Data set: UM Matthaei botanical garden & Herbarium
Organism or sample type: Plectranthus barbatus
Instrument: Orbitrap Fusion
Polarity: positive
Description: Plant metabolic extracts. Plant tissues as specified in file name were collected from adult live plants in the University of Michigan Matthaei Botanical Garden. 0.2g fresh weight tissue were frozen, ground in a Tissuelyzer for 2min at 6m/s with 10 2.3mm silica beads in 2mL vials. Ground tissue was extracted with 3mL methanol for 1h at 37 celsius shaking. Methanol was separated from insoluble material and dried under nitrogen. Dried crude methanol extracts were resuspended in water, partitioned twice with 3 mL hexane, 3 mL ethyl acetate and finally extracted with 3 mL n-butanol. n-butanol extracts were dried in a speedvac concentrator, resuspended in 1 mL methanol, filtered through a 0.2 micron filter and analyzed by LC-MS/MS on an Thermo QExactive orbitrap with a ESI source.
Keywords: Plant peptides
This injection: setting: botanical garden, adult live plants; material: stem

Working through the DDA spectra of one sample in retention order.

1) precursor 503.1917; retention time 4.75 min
Mz = 69.0341 h = 34
Mz = 81.0341 h = 25
Mz = 85.0288 h = 177 label = C4H5O2+
Mz = 97.0288 h = 36
Mz = 99.0443 h = 28
Mz = 127.0389 h = 51 label = C6H7O3+
Mz = 133.1010 h = 50 label = C10H13+
Mz = 137.0595 h = 999 label = C8H9O2+
Mz = 137.0954 h = 35
Mz = 145.0493 h = 33
Mz = 151.0388 h = 28
Mz = 161.0591 h = 185 label = C10H9O2+
Mz = 163.0748 h = 123 label = C10H11O2+
Mz = 175.0751 h = 508 label = C11H11O2+
Mz = 187.0747 h = 84 label = C12H11O2+
Mz = 199.0751 h = 157 label = C13H11O2+
Mz = 231.0795 h = 36
Mz = 247.0749 h = 27
Mz = 251.1061 h = 89 label = C17H15O2+
Mz = 259.0744 h = 55 label = C18H11O2+
Mz = 263.1050 h = 55
Mz = 279.1009 h = 155 label = C18H15O3+
Mz = 291.1011 h = 204 label = C19H15O3+
Mz = 292.1085 h = 74
Mz = 295.1317 h = 42
Mz = 311.1271 h = 324 label = C19H19O4+
Mz = 323.1270 h = 366 label = C20H19O4+
Mz = 325.1427 h = 34
Interpretation: The ion is C26H31O10+. Confidence 1.00.

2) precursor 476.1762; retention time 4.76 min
Mz = 61.0288 h = 37
Mz = 69.0339 h = 40
Mz = 73.0288 h = 87 label = C3H5O2+
Mz = 83.0130 h = 33
Mz = 85.0287 h = 529 label = C4H5O2+
Mz = 91.0393 h = 52 label = C3H7O3+
Mz = 97.0285 h = 266 label = C5H5O2+
Mz = 99.0444 h = 50 label = C5H7O2+
Mz = 101.0236 h = 88 label = C4H5O3+
Mz = 111.0077 h = 240 label = C5H3O3+
Mz = 115.0392 h = 65 label = C5H7O3+
Mz = 119.0337 h = 45 label = C4H7O4+
Mz = 127.0387 h = 372 label = C6H7O3+
Mz = 129.0181 h = 999 label = C5H5O4+
Mz = 133.0494 h = 56 label = C5H9O4+
Mz = 145.0492 h = 555 label = C6H9O4+
Mz = 147.0288 h = 105 label = C5H7O5+
Mz = 151.0750 h = 383 label = C9H11O2+
Mz = 161.0445 h = 29
Mz = 163.0597 h = 114 label = C6H11O5+
Mz = 163.0732 h = 30
Mz = 165.0911 h = 46 label = C10H13O2+
Mz = 180.0861 h = 62 label = C6H14NO5+
Mz = 211.0411 h = 32
Mz = 267.1862 h = 33
Mz = 273.0594 h = 35
Mz = 299.1611 h = 33
Mz = 357.4282 h = 30
Interpretation: C20H30NO12+; most likely C20H26O12 as [M+NH4]+. No structure assigned. Likely class: Organooxygen compounds. Confidence 0.99.

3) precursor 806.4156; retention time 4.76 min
Mz = 61.0291 h = 37
Mz = 69.0341 h = 48 label = C4H5O+
Mz = 85.0288 h = 958 label = C4H5O2+
Mz = 91.0391 h = 58 label = C3H7O3+
Mz = 97.0286 h = 216 label = C5H5O2+
Mz = 97.1017 h = 44 label = C7H13+
Mz = 99.0442 h = 25
Mz = 109.0284 h = 56 label = C6H5O2+
Mz = 127.0389 h = 387 label = C6H7O3+
Mz = 145.0493 h = 940 label = C6H9O4+
Mz = 149.0958 h = 350 label = C10H13O+
Mz = 163.0598 h = 340 label = C6H11O5+
Mz = 175.1111 h = 71 label = C12H15O+
Mz = 177.0544 h = 73 label = C10H9O3+
Mz = 180.0864 h = 37
Mz = 189.1271 h = 999 label = C13H17O+
Mz = 203.1429 h = 116 label = C14H19O+
Mz = 285.2207 h = 648 label = C20H29O+
Mz = 289.0913 h = 20
Mz = 303.2310 h = 167 label = C20H31O2+
Mz = 325.1110 h = 104
Mz = 342.1387 h = 34
Interpretation: C38H64NO17+; most likely C38H60O17 as [M+NH4]+. No structure assigned. Likely class: Prenol lipids. Confidence 0.99.

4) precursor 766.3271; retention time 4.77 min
Mz = 153.0541 h = 95 label = C8H9O3+
Mz = 163.0747 h = 59 label = C10H11O2+
Mz = 167.0699 h = 49 label = C9H11O3+
Mz = 181.0488 h = 24
Mz = 189.0904 h = 38
Mz = 191.0700 h = 21
Mz = 209.0807 h = 22
Mz = 219.1013 h = 97 label = C13H15O3+
Mz = 242.7388 h = 21
Mz = 299.1273 h = 26
Mz = 309.1106 h = 38
Mz = 313.1076 h = 44 label = C18H17O5+
Mz = 313.1428 h = 24
Mz = 327.1220 h = 227 label = C19H19O5+
Mz = 329.1383 h = 180 label = C19H21O5+
Mz = 339.1219 h = 110 label = C20H19O5+
Mz = 341.1393 h = 59
Mz = 343.1527 h = 33
Mz = 353.1400 h = 28
Mz = 357.1322 h = 74 label = C20H21O6+
Mz = 359.1481 h = 999 label = C20H23O6+
Mz = 361.1634 h = 30
Mz = 371.1479 h = 388 label = C21H23O6+
Mz = 389.1591 h = 122 label = C21H25O7+
Mz = 542.5434 h = 21
Interpretation: C37H52NO16+; most likely C37H48O16 as [M+NH4]+. No structure assigned. Likely class: 2-arylbenzofuran flavonoids. Confidence 0.97.

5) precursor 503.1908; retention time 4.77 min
Mz = 85.0289 h = 147 label = C4H5O2+
Mz = 105.0701 h = 71 label = C8H9+
Mz = 119.0854 h = 64 label = C9H11+
Mz = 133.1005 h = 66 label = C10H13+
Mz = 137.0595 h = 999 label = C8H9O2+
Mz = 161.0594 h = 209 label = C10H9O2+
Mz = 163.0755 h = 150 label = C10H11O2+
Mz = 173.1328 h = 59 label = C13H17+
Mz = 175.0749 h = 553 label = C11H11O2+
Mz = 175.1480 h = 92 label = C13H19+
Mz = 177.1624 h = 58
Mz = 185.1326 h = 48 label = C14H17+
Mz = 187.0755 h = 95 label = C12H11O2+
Mz = 189.1635 h = 136 label = C14H21+
Mz = 198.7960 h = 48
Mz = 199.0748 h = 166 label = C13H11O2+
Mz = 201.0546 h = 114 label = C12H9O3+
Mz = 201.0895 h = 52
Mz = 201.1628 h = 83 label = C15H21+
Mz = 251.1063 h = 138 label = C17H15O2+
Mz = 263.1069 h = 59 label = C18H15O2+
Mz = 279.0988 h = 104
Mz = 291.1006 h = 187 label = C19H15O3+
Mz = 311.0919 h = 76 label = C18H15O5+
Mz = 311.1266 h = 364
Mz = 323.0946 h = 67
Mz = 323.1259 h = 240
Mz = 455.3135 h = 89
Interpretation: The ion is C26H31O10+. Confidence 1.00.

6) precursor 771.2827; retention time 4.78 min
Mz = 125.0670 h = 34
Mz = 203.0532 h = 79 label = C6H12NaO6+
Mz = 292.2000 h = 32
Mz = 365.2386 h = 35
Mz = 412.1501 h = 104 label = C21H25NaO7+•
Mz = 413.1590 h = 74 label = C23H25O7+
Mz = 561.2093 h = 174 label = C30H34NaO9+
Mz = 591.2191 h = 40 label = C31H36NaO10+
Mz = 609.2343 h = 40 label = C33H37O11+
Mz = 771.2815 h = 999 label = C37H48NaO16+ (precursor)
Interpretation: C37H48NaO16+; most likely C37H48O16 as [M+Na]+. No structure assigned. Confidence 0.96.
Chance of each structure for C37H48O16 [M+Na]+: 0.11 COc1cc(C(OC2OC(CO)C(O)C(O)C2O)C(CO)Oc2c(OC)cc(C3Oc4c(OC)cc(CCCO)cc4C3CO)cc2OC)ccc1O (in silico); 0.04 COc1cc(C(O)C(COC2OC(CO)C(O)C(O)C2O)Oc2c(OC)cc(C3Oc4c(OC)cc(CCCO)cc4C3CO)cc2OC)ccc1O (in silico); 0.03 COc1cc(CC2COC(c3cc(OC)c(OC(CO)C(OC4OC(CO)C(O)C(O)C4O)c4ccc(O)c(OC)c4)c(OC)c3)C2CO)ccc1O (in silico); 0.82 none of these

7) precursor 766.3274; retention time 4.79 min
Mz = 153.0543 h = 73 label = C8H9O3+
Mz = 163.0746 h = 22
Mz = 167.0704 h = 25
Mz = 219.1007 h = 29
Mz = 299.1292 h = 23
Mz = 327.1220 h = 178 label = C19H19O5+
Mz = 329.1370 h = 41
Mz = 339.1213 h = 28
Mz = 341.1379 h = 41 label = C20H21O5+
Mz = 357.1332 h = 20
Mz = 359.1479 h = 999 label = C20H23O6+
Mz = 361.1626 h = 40
Mz = 371.1483 h = 144 label = C21H23O6+
Mz = 389.1573 h = 52
Interpretation: C37H52NO16+; most likely C37H48O16 as [M+NH4]+. No structure assigned. Confidence 0.99.

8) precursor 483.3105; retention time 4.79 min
Mz = 119.0857 h = 146 label = C9H11+
Mz = 145.1008 h = 132 label = C11H13+
Mz = 147.1168 h = 124 label = C11H15+
Mz = 159.1169 h = 197 label = C12H15+
Mz = 161.1324 h = 120 label = C12H17+
Mz = 171.1164 h = 123 label = C13H15+
Mz = 173.1319 h = 258 label = C13H17+
Mz = 175.1477 h = 143 label = C13H19+
Mz = 177.1269 h = 123 label = C12H17O+
Mz = 185.1324 h = 209 label = C14H17+
Mz = 187.1477 h = 255 label = C14H19+
Mz = 189.1271 h = 136 label = C13H17O+
Mz = 191.1426 h = 111 label = C13H19O+
Mz = 197.1327 h = 138 label = C15H17+
Mz = 199.1479 h = 150 label = C15H19+
Mz = 201.1266 h = 103 label = C14H17O+
Mz = 201.1635 h = 228 label = C15H21+
Mz = 203.1433 h = 174 label = C14H19O+
Mz = 213.1639 h = 101 label = C16H21+
Mz = 217.1588 h = 151 label = C15H21O+
Mz = 247.1316 h = 252
Mz = 419.2924 h = 219
Mz = 435.2882 h = 134 label = C29H39O3+ (loss of CH4O2)
Mz = 437.3042 h = 225 label = C29H41O3+ (loss of CH2O2)
Mz = 447.2872 h = 340
Mz = 453.2981 h = 275
Mz = 465.2988 h = 571 label = C30H41O4+ (loss of H2O)
Mz = 483.3097 h = 999 label = C30H43O5+ (precursor)
Interpretation: The ion is C30H43O5+. Another ion of the same compound would help confirm this. Confidence 0.92.

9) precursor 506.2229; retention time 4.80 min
Mz = 69.0341 h = 95 label = C4H5O+
Mz = 85.0288 h = 77 label = C4H5O2+
Mz = 87.0444 h = 159 label = C4H7O2+
Mz = 97.0286 h = 157 label = C5H5O2+
Mz = 115.0390 h = 379 label = C5H7O3+
Mz = 127.0391 h = 28 label = C6H7O3+
Mz = 133.0493 h = 346 label = C5H9O4+
Mz = 144.0649 h = 24
Mz = 145.0492 h = 31 label = C6H9O4+
Mz = 150.0759 h = 56
Mz = 154.0620 h = 33
Mz = 162.0758 h = 21
Mz = 163.0750 h = 151 label = C10H11O2+
Mz = 180.0879 h = 22
Mz = 195.1012 h = 999 label = C11H15O3+
Mz = 207.1012 h = 66
Mz = 291.1217 h = 23
Interpretation: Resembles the [M+NH4]+ spectrum of Gaultherin (COC(=O)c1ccccc1OC1OC(COC2OCC(O)C(O)C2O)C(O)C(O)C1O, m/z 464.1763); the precursor differs by +C3H6. So [M+NH4]+ of C22H32O12. Treat the relationship as a lead only.

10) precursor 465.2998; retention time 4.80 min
Mz = 119.0853 h = 110 label = C9H11+
Mz = 145.1010 h = 150 label = C11H13+
Mz = 147.1165 h = 100 label = C11H15+
Mz = 159.1164 h = 169 label = C12H15+
Mz = 161.1320 h = 107 label = C12H17+
Mz = 163.1476 h = 85 label = C12H19+
Mz = 165.1270 h = 95 label = C11H17O+
Mz = 171.1166 h = 136 label = C13H15+
Mz = 173.1321 h = 242 label = C13H17+
Mz = 175.1477 h = 117 label = C13H19+
Mz = 185.1325 h = 153 label = C14H17+
Mz = 187.1481 h = 150 label = C14H19+
Mz = 197.1315 h = 132 label = C15H17+
Mz = 199.1477 h = 203 label = C15H19+
Mz = 201.1635 h = 101 label = C15H21+
Mz = 203.1429 h = 110 label = C14H19O+
Mz = 211.1469 h = 98
Mz = 213.1635 h = 111 label = C16H21+
Mz = 215.1424 h = 118 label = C15H19O+
Mz = 217.1575 h = 106
Mz = 229.1584 h = 82 label = C16H21O+
Mz = 297.1474 h = 115
Mz = 401.2839 h = 96 label = C29H37O+ (loss of CH2O2 + H2O)
Mz = 419.2951 h = 205 label = C29H39O2+ (loss of CH2O2)
Mz = 429.2751 h = 84
Mz = 435.2909 h = 149
Mz = 447.2891 h = 492 label = C30H39O3+ (loss of H2O)
Mz = 465.2986 h = 999 label = C30H41O4+ (precursor)
Interpretation: The ion is C30H41O4+. Confidence 1.00.

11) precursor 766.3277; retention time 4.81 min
Mz = 137.0593 h = 33
Mz = 153.0543 h = 60 label = C8H9O3+
Mz = 163.0751 h = 31
Mz = 167.0699 h = 34
Mz = 179.0698 h = 23
Mz = 313.1065 h = 34
Mz = 327.1218 h = 183 label = C19H19O5+
Mz = 339.1226 h = 22
Mz = 341.1385 h = 53 label = C20H21O5+
Mz = 343.1534 h = 23
Mz = 359.1480 h = 999 label = C20H23O6+
Mz = 361.1642 h = 59 label = C20H25O6+
Mz = 371.1482 h = 109 label = C21H23O6+
Interpretation: C37H52NO16+; most likely C37H48O16 as [M+NH4]+. No structure assigned. Confidence 0.98.

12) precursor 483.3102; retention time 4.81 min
Mz = 119.0855 h = 167 label = C9H11+
Mz = 145.1009 h = 187 label = C11H13+
Mz = 147.1168 h = 132 label = C11H15+
Mz = 159.1164 h = 191 label = C12H15+
Mz = 161.1326 h = 125 label = C12H17+
Mz = 171.1163 h = 140 label = C13H15+
Mz = 173.1323 h = 284 label = C13H17+
Mz = 175.1478 h = 156 label = C13H19+
Mz = 183.1162 h = 113 label = C14H15+
Mz = 185.1320 h = 227 label = C14H17+
Mz = 187.1480 h = 225 label = C14H19+
Mz = 189.1267 h = 146 label = C13H17O+
Mz = 197.1319 h = 158 label = C15H17+
Mz = 199.1475 h = 194 label = C15H19+
Mz = 201.1635 h = 143 label = C15H21+
Mz = 203.1432 h = 201 label = C14H19O+
Mz = 215.1422 h = 118 label = C15H19O+
Mz = 217.1586 h = 123 label = C15H21O+
Mz = 229.1583 h = 174 label = C16H21O+
Mz = 247.1322 h = 283 label = C15H19O3+
Mz = 403.2994 h = 140 label = C29H39O+ (loss of CH4O4)
Mz = 419.2928 h = 162
Mz = 435.2879 h = 130
Mz = 437.3040 h = 164 label = C29H41O3+ (loss of CH2O2)
Mz = 447.2889 h = 278 label = C30H39O3+ (loss of 2 H2O)
Mz = 453.2993 h = 225 label = C29H41O4+ (loss of CH2O)
Mz = 465.2986 h = 576 label = C30H41O4+ (loss of H2O)
Mz = 483.3099 h = 999 label = C30H43O5+ (precursor)
Interpretation: The ion is C30H43O5+. Another ion of the same compound would help confirm this. Confidence 0.93.

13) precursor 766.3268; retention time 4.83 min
Mz = 137.0595 h = 47 label = C8H9O2+
Mz = 153.0543 h = 51 label = C8H9O3+
Mz = 163.0750 h = 78 label = C10H11O2+
Mz = 167.0699 h = 44 label = C9H11O3+
Mz = 179.0698 h = 27
Mz = 181.0859 h = 20
Mz = 313.1061 h = 34
Mz = 327.1220 h = 188 label = C19H19O5+
Mz = 331.1536 h = 23
Mz = 339.1219 h = 28
Mz = 341.1375 h = 53 label = C20H21O5+
Mz = 343.1540 h = 22
Mz = 355.1534 h = 22
Mz = 359.1480 h = 999 label = C20H23O6+
Mz = 361.1638 h = 81 label = C20H25O6+
Mz = 371.1479 h = 103 label = C21H23O6+
Mz = 521.2136 h = 22
Interpretation: C37H52NO16+; most likely C37H48O16 as [M+NH4]+. No structure assigned. Likely class: 2-arylbenzofuran flavonoids. Confidence 0.98.

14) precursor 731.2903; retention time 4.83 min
Mz = 131.0489 h = 225 label = C9H7O+
Mz = 137.0595 h = 304 label = C8H9O2+
Mz = 151.0749 h = 75 label = C9H11O2+
Mz = 153.0546 h = 75 label = C8H9O3+
Mz = 161.0593 h = 64 label = C10H9O2+
Mz = 163.0750 h = 999 label = C10H11O2+
Mz = 167.0701 h = 267 label = C9H11O3+
Mz = 175.0752 h = 75 label = C11H11O2+
Mz = 177.0546 h = 47 label = C10H9O3+
Mz = 177.0906 h = 111 label = C11H13O2+
Mz = 179.0699 h = 61 label = C10H11O3+
Mz = 181.0857 h = 68 label = C10H13O3+
Mz = 189.0905 h = 126 label = C12H13O2+
Mz = 191.0696 h = 61 label = C11H11O3+
Mz = 193.0850 h = 194 label = C11H13O3+
Mz = 195.1011 h = 93 label = C11H15O3+
Mz = 207.1014 h = 116 label = C12H15O3+
Mz = 219.1017 h = 177 label = C13H15O3+
Mz = 315.1220 h = 47 label = C18H19O5+
Mz = 327.1214 h = 209
Mz = 339.1217 h = 96 label = C20H19O5+
Mz = 355.1537 h = 52 label = C21H23O5+
Mz = 359.1480 h = 544 label = C20H23O6+
Mz = 361.1646 h = 77 label = C20H25O6+
Mz = 367.1537 h = 78 label = C22H23O5+
Mz = 371.1448 h = 46
Mz = 521.2147 h = 47
Mz = 523.2258 h = 54
Interpretation: The ion is C37H47O15+. Confidence 0.94.

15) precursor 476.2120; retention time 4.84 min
Mz = 57.0342 h = 55 label = C3H5O+
Mz = 69.0341 h = 214 label = C4H5O+
Mz = 73.0289 h = 67 label = C3H5O2+
Mz = 85.0288 h = 307 label = C4H5O2+
Mz = 87.0444 h = 404 label = C4H7O2+
Mz = 97.0287 h = 443 label = C5H5O2+
Mz = 111.0079 h = 46
Mz = 115.0390 h = 999 label = C5H7O3+
Mz = 127.0389 h = 130 label = C6H7O3+
Mz = 129.0181 h = 168
Mz = 133.0494 h = 907 label = C5H9O4+
Mz = 137.0595 h = 77
Mz = 144.0656 h = 26
Mz = 145.0493 h = 213 label = C6H9O4+
Mz = 147.0282 h = 23
Mz = 150.0759 h = 118 label = C5H12NO4+
Mz = 151.0751 h = 58
Mz = 163.0596 h = 30 label = C6H11O5+
Mz = 165.0907 h = 448 label = C10H13O2+
Mz = 169.0492 h = 24 label = C8H9O4+
Mz = 180.0867 h = 27 label = C6H14NO5+
Mz = 189.0908 h = 45 label = C12H13O2+
Mz = 201.0906 h = 34
Mz = 207.1007 h = 26 label = C12H15O3+
Mz = 231.1004 h = 30
Mz = 241.0699 h = 29 label = C11H13O6+
Mz = 243.1010 h = 27 label = C15H15O3+
Mz = 259.0810 h = 24 label = C11H15O7+
Interpretation: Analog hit: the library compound | CC(C)=CCc1cc(OC2OC(COC3OCC(O)(CO)C3O)C(O)C(O)C2O)ccc1O | [M+NH4]+ | delta -14.0157 | -CH2. Formula C21H30O11, [M+NH4]+. Probably one CH2 fewer (demethylated form or lower homolog); the site is not known. The formula is firmer than the structure.

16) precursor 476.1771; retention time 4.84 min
Mz = 69.0341 h = 141 label = C4H5O+
Mz = 73.0290 h = 40
Mz = 85.0288 h = 215 label = C4H5O2+
Mz = 87.0444 h = 295 label = C4H7O2+
Mz = 97.0287 h = 341 label = C5H5O2+
Mz = 111.0078 h = 31
Mz = 115.0390 h = 929 label = C5H7O3+
Mz = 127.0388 h = 123 label = C6H7O3+
Mz = 129.0181 h = 177 label = C5H5O4+
Mz = 133.0494 h = 999 label = C5H9O4+
Mz = 137.0595 h = 58 label = C8H9O2+
Mz = 144.0652 h = 27
Mz = 145.0493 h = 217 label = C6H9O4+
Mz = 147.0285 h = 28
Mz = 150.0759 h = 143 label = C5H12NO4+
Mz = 151.0752 h = 60 label = C9H11O2+
Mz = 162.0756 h = 25
Mz = 163.0597 h = 46 label = C6H11O5+
Mz = 165.0907 h = 451 label = C10H13O2+
Mz = 180.0864 h = 38
Mz = 189.0905 h = 40 label = C12H13O2+
Mz = 201.0910 h = 29
Mz = 207.1015 h = 34
Mz = 231.1010 h = 22
Mz = 241.0697 h = 36
Mz = 243.1011 h = 31
Mz = 259.0808 h = 46 label = C11H15O7+
Mz = 277.0912 h = 28
Interpretation: C20H30NO12+; most likely C20H26O12 as [M+NH4]+. No structure assigned. Likely class: Organooxygen compounds. Confidence 1.00.

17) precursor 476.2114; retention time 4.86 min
Mz = 57.0342 h = 36 label = C3H5O+
Mz = 61.0290 h = 30 label = C2H5O2+
Mz = 69.0340 h = 263 label = C4H5O+
Mz = 70.9158 h = 21
Mz = 73.0289 h = 65 label = C3H5O2+
Mz = 85.0287 h = 429 label = C4H5O2+
Mz = 87.0444 h = 472 label = C4H7O2+
Mz = 97.0286 h = 462 label = C5H5O2+
Mz = 101.0234 h = 52 label = C4H5O3+
Mz = 109.0286 h = 24 label = C6H5O2+
Mz = 111.0077 h = 114
Mz = 115.0390 h = 974 label = C5H7O3+
Mz = 123.0448 h = 25 label = C7H7O2+
Mz = 127.0390 h = 167 label = C6H7O3+
Mz = 129.0181 h = 430
Mz = 133.0493 h = 999 label = C5H9O4+
Mz = 137.0597 h = 77
Mz = 144.0653 h = 25
Mz = 145.0492 h = 384 label = C6H9O4+
Mz = 147.0286 h = 81
Mz = 150.0758 h = 136 label = C5H12NO4+
Mz = 151.0749 h = 188
Mz = 162.0761 h = 32
Mz = 163.0598 h = 56 label = C6H11O5+
Mz = 165.0905 h = 444 label = C10H13O2+
Mz = 189.0913 h = 44 label = C12H13O2+
Mz = 241.0713 h = 32 label = C11H13O6+
Mz = 243.1022 h = 41 label = C15H15O3+
Interpretation: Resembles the [M+NH4]+ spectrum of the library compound (CC(C)=CCc1cc(OC2OC(COC3OCC(O)(CO)C3O)C(O)C(O)C2O)ccc1O, m/z 490.2283); the precursor differs by -CH2. So [M+NH4]+ of C21H30O11. The formula is firmer than the structure.

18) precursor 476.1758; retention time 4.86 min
Mz = 69.0341 h = 115 label = C4H5O+
Mz = 73.0290 h = 35
Mz = 85.0288 h = 362 label = C4H5O2+
Mz = 87.0444 h = 258 label = C4H7O2+
Mz = 91.0393 h = 30
Mz = 97.0286 h = 408 label = C5H5O2+
Mz = 101.0236 h = 40
Mz = 111.0077 h = 107 label = C5H3O3+
Mz = 115.0389 h = 942 label = C5H7O3+
Mz = 127.0388 h = 264 label = C6H7O3+
Mz = 129.0181 h = 594 label = C5H5O4+
Mz = 133.0494 h = 999 label = C5H9O4+
Mz = 137.0594 h = 45 label = C8H9O2+
Mz = 144.0653 h = 28
Mz = 145.0493 h = 442 label = C6H9O4+
Mz = 147.0284 h = 81 label = C5H7O5+
Mz = 150.0756 h = 139 label = C5H12NO4+
Mz = 151.0751 h = 214 label = C9H11O2+
Mz = 163.0601 h = 95 label = C6H11O5+
Mz = 165.0907 h = 403 label = C10H13O2+
Mz = 169.0490 h = 38
Mz = 180.0862 h = 78 label = C6H14NO5+
Mz = 189.0912 h = 32
Mz = 201.0909 h = 27
Mz = 243.1005 h = 28
Mz = 259.0804 h = 43 label = C11H15O7+
Mz = 261.0771 h = 28
Mz = 273.0602 h = 71 label = C11H13O8+
Interpretation: C20H30NO12+; most likely C20H26O12 as [M+NH4]+. No structure assigned. Likely class: Organooxygen compounds. Confidence 1.00.

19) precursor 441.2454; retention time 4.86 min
Mz = 201.0364 h = 105 label = C6H10NaO6+
Mz = 203.0521 h = 78 label = C6H12NaO6+
Mz = 261.1822 h = 50 label = C15H26NaO2+
Mz = 263.1977 h = 163 label = C15H28NaO2+
Mz = 314.2073 h = 5
Mz = 397.1807 h = 8
Mz = 441.2450 h = 999 label = C21H38NaO8+ (precursor)
Interpretation: C21H38NaO8+; most likely C21H38O8 as [M+Na]+. No structure assigned. Confidence 0.99.

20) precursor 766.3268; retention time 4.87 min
Mz = 131.0488 h = 22
Mz = 137.0595 h = 63 label = C8H9O2+
Mz = 153.0543 h = 89 label = C8H9O3+
Mz = 163.0749 h = 115 label = C10H11O2+
Mz = 167.0701 h = 32
Mz = 177.0907 h = 32
Mz = 179.0703 h = 28
Mz = 189.0904 h = 24
Mz = 207.1014 h = 26
Mz = 219.1011 h = 36
Mz = 299.1274 h = 33
Mz = 313.1053 h = 21
Mz = 327.1215 h = 236
Mz = 329.1377 h = 31
Mz = 331.1534 h = 26
Mz = 339.1224 h = 130 label = C20H19O5+
Mz = 341.1378 h = 52 label = C20H21O5+
Mz = 343.1535 h = 23
Mz = 359.1480 h = 999 label = C20H23O6+
Mz = 361.1636 h = 63 label = C20H25O6+
Mz = 371.1479 h = 392 label = C21H23O6+
Interpretation: C37H52NO16+; most likely C37H48O16 as [M+NH4]+. No structure assigned. Likely class: 2-arylbenzofuran flavonoids. Confidence 0.98.

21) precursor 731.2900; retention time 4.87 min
Mz = 73.9457 h = 41
Mz = 131.0489 h = 265 label = C9H7O+
Mz = 137.0594 h = 250 label = C8H9O2+
Mz = 161.0600 h = 43 label = C10H9O2+
Mz = 163.0749 h = 999 label = C10H11O2+
Mz = 167.0703 h = 96 label = C9H11O3+
Mz = 175.0751 h = 60 label = C11H11O2+
Mz = 177.0905 h = 110 label = C11H13O2+
Mz = 179.0097 h = 38
Mz = 179.0697 h = 96 label = C10H11O3+
Mz = 181.0859 h = 46 label = C10H13O3+
Mz = 181.9045 h = 36
Mz = 189.0906 h = 124 label = C12H13O2+
Mz = 193.0862 h = 64 label = C11H13O3+
Mz = 207.1013 h = 146 label = C12H15O3+
Mz = 219.1008 h = 211 label = C13H15O3+
Mz = 238.7708 h = 46
Mz = 313.1079 h = 53 label = C18H17O5+
Mz = 327.1214 h = 188
Mz = 339.1222 h = 239 label = C20H19O5+
Mz = 341.1374 h = 69 label = C20H21O5+
Mz = 355.1553 h = 47
Mz = 359.1474 h = 568
Mz = 361.1624 h = 59
Mz = 371.1469 h = 364
Mz = 491.2062 h = 54 label = C29H31O7+
Mz = 492.2169 h = 41
Mz = 502.8620 h = 48
Interpretation: The ion is C37H47O15+. Confidence 0.94.

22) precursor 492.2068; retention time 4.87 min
Mz = 69.0343 h = 131 label = C4H5O+
Mz = 73.0290 h = 243 label = C3H5O2+
Mz = 81.0339 h = 189 label = C5H5O+
Mz = 85.0287 h = 999 label = C4H5O2+
Mz = 87.0443 h = 166 label = C4H7O2+
Mz = 97.0286 h = 324 label = C5H5O2+
Mz = 99.0443 h = 491 label = C5H7O2+
Mz = 109.0287 h = 145 label = C6H5O2+
Mz = 113.0234 h = 870 label = C5H5O3+
Mz = 115.0387 h = 159 label = C5H7O3+
Mz = 123.0441 h = 102 label = C7H7O2+
Mz = 127.0388 h = 961 label = C6H7O3+
Mz = 131.0337 h = 203 label = C5H7O4+
Mz = 139.1121 h = 75 label = C9H15O+
Mz = 145.0492 h = 702 label = C6H9O4+
Mz = 151.0749 h = 342 label = C9H11O2+
Mz = 161.0585 h = 153
Mz = 163.0591 h = 80 label = C6H11O5+
Mz = 165.0905 h = 144 label = C10H13O2+
Mz = 173.0442 h = 89 label = C7H9O5+
Mz = 181.0857 h = 149 label = C10H13O3+
Mz = 187.0750 h = 119 label = C12H11O2+
Mz = 211.0589 h = 91
Mz = 217.0850 h = 172 label = C13H13O3+
Mz = 245.0804 h = 110 label = C14H13O4+
Mz = 257.0652 h = 203 label = C11H13O7+
Mz = 259.0952 h = 78
Mz = 271.0814 h = 195 label = C12H15O7+
Interpretation: C21H34NO12+; most likely C21H30O12 as [M+NH4]+. No structure assigned. Confidence 0.99.
